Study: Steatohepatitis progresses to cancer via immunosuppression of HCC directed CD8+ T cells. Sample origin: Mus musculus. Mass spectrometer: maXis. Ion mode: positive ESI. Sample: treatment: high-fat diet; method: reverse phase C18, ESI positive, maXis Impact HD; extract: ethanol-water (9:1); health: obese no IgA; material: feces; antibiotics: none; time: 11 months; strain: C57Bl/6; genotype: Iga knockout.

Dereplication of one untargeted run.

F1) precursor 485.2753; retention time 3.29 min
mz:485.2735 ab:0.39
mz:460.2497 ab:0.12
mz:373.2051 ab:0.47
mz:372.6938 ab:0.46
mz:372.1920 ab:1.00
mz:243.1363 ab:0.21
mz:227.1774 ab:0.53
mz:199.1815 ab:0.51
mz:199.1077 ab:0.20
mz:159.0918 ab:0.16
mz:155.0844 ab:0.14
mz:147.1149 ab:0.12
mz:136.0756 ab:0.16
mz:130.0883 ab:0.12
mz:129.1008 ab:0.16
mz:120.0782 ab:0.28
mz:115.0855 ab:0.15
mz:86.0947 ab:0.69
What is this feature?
C24H38N4NaO5+; most likely C24H38N4O5 as [M+Na]+. No structure assigned. Likely class: Polypeptides. Another ion of the same compound would help confirm this.
Peaks: 485.2735 = C24H38N4NaO5+ precursor; 199.1815 = C11H23N2O+; 199.1077 = C9H15N2O3+; 159.0918 = C10H11N2+; 155.0844 = C12H11+; 136.0756 = C8H10NO+; 120.0782 = C6H11NNa+; 115.0855 = C5H11N2O+

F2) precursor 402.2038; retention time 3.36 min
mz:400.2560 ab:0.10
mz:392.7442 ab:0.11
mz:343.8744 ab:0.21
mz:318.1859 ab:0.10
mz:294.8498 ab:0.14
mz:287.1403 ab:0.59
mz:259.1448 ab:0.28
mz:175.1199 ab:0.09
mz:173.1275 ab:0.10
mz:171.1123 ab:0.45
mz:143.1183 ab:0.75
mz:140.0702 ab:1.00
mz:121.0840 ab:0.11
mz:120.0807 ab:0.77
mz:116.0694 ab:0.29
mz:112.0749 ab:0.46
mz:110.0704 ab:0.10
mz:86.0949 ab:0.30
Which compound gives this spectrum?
C21H28N3O5+; most likely C21H27N3O5 as [M+H]+. No structure assigned.
Peaks: 287.1403 = C16H19N2O3+; 259.1448 = C15H19N2O2+; 173.1275 = C8H17N2O2+; 171.1123 = C8H15N2O2+; 143.1183 = C7H15N2O+; 140.0702 = C7H10NO2+; 120.0807 = C8H10N+; 112.0749 = C6H10NO+; 110.0704 = C5H8N3+
Ranked candidates for C21H27N3O5 [M+H]+: CC(=O)N1CCCC1C(=O)NC(Cc1ccccc1)C(=O)N1CCCC1C(=O)O (in silico), p=19%; not listed, p=81%

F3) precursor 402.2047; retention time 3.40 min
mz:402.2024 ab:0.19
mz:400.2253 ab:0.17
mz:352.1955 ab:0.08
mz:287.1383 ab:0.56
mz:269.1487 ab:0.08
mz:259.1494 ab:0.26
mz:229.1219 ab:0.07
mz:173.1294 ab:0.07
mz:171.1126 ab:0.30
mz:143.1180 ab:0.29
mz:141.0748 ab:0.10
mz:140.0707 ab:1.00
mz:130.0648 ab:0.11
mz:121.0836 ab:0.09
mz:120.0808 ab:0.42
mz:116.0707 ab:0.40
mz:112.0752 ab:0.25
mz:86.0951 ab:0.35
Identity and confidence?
C21H28N3O5+; most likely C21H27N3O5 as [M+H]+. No structure assigned. Likely class: Polypeptides.
Peaks: 402.2024 = C21H28N3O5+ precursor; 287.1383 = C16H19N2O3+; 269.1487 = C13H21N2O4+; 259.1494 = C20H19+; 229.1219 = C15H17O2+; 171.1126 = C8H15N2O2+; 143.1180 = C7H15N2O+; 140.0707 = C7H10NO2+; 130.0648 = C9H8N+; 120.0808 = C8H10N+; 116.0707 = C5H10NO2+; 112.0752 = C6H10NO+
Ranked candidates for C21H27N3O5 [M+H]+: CC(=O)N1CCCC1C(=O)NC(Cc1ccccc1)C(=O)N1CCCC1C(=O)O (in silico), p=19%; not listed, p=81%
